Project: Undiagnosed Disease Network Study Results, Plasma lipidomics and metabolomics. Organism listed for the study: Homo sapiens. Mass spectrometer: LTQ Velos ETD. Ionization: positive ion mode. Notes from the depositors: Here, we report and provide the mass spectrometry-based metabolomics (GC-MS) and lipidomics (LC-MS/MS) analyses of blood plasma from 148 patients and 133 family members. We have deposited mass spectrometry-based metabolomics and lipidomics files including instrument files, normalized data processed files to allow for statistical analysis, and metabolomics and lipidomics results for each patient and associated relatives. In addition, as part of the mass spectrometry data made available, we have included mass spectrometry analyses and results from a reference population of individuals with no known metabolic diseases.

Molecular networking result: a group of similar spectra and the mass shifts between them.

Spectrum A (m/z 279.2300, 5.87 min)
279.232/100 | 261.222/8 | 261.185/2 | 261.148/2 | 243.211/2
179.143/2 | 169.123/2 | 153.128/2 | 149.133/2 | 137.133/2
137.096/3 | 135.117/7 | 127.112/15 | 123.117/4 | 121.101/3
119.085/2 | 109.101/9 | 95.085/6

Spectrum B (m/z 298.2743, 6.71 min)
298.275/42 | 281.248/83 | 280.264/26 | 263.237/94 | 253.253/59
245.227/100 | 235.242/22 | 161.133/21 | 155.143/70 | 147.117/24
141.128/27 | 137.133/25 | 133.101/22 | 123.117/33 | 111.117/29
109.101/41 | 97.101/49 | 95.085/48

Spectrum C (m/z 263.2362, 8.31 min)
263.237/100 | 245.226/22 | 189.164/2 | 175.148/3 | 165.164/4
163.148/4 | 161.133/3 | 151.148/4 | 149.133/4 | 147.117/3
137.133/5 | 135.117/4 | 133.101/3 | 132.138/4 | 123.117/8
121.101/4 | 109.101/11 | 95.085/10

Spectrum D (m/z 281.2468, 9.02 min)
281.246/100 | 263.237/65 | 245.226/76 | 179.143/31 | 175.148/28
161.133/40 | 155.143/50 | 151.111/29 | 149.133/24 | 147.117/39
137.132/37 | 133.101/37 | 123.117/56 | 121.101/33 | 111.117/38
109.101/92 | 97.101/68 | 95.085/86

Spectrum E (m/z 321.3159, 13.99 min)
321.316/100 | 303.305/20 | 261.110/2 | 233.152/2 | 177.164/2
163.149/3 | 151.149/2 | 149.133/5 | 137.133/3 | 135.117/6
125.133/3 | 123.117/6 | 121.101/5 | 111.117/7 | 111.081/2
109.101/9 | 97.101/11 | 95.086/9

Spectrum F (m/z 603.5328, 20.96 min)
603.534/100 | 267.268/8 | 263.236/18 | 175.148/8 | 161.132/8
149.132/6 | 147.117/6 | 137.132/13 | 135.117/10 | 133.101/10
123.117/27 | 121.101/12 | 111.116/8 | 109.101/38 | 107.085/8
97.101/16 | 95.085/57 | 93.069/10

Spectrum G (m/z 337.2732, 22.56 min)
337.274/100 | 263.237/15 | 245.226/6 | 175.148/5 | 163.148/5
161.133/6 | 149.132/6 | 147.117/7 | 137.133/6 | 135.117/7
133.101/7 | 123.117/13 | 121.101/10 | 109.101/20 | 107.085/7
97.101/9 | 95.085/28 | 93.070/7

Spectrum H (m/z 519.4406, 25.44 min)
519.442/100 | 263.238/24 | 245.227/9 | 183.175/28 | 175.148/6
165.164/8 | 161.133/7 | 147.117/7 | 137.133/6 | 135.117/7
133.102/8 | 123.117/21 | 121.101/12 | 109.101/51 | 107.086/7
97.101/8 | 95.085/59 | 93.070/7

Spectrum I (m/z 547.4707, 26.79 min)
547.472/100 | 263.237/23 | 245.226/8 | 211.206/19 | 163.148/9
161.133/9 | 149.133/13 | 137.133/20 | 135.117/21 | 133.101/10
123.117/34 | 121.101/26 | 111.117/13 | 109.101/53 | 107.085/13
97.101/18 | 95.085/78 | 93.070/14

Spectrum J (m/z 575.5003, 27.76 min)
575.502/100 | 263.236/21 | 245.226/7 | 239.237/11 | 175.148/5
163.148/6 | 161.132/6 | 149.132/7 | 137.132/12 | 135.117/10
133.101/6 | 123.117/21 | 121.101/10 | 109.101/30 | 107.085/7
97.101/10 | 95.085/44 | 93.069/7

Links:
F vs J: delta m/z 28.032, +C2H4
F vs I: delta m/z 56.062, +C4H8
F vs G: delta m/z 266.260, +C18H34O
F vs H: delta m/z 84.092, +C6H12
G vs D: delta m/z 56.026, +C3H4O
G vs C: delta m/z 74.037, +C3H6O2
B vs D: delta m/z 17.028, +H3N
D vs A: delta m/z 2.017, +H2
E vs C: delta m/z 58.080, +C4H10

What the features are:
F: Likely formula C39H72O5 ([M+H-H2O]+, ion C39H71O4+).
J: The ion is C37H67O4+.
I: The ion is C35H63O4+.
G: Main product ions: 263.237 C18H31O+, 123.117 C9H15+, 109.101 C8H13+, 95.085 C7H11+. The ion is C21H37O3+. (p = 1.00)
H: The ion is C33H59O4+.
D: Neutral losses: H2O (water) to 263.237, H4O2 (two waters) to 245.226. Level 3: C18H32O2 | [M+H]+ | FA 18:2 or isomer.
C: The ion is C18H31O+.
B: The ion is C18H36NO2+.
A: Assigned ions: 127.112 C8H15O+, 109.101 C8H13+. The ion is C18H31O2+. Class: Fatty Acyls. (p = 1.00)
E: The ion is C22H41O+. Class: Fatty Acyls.
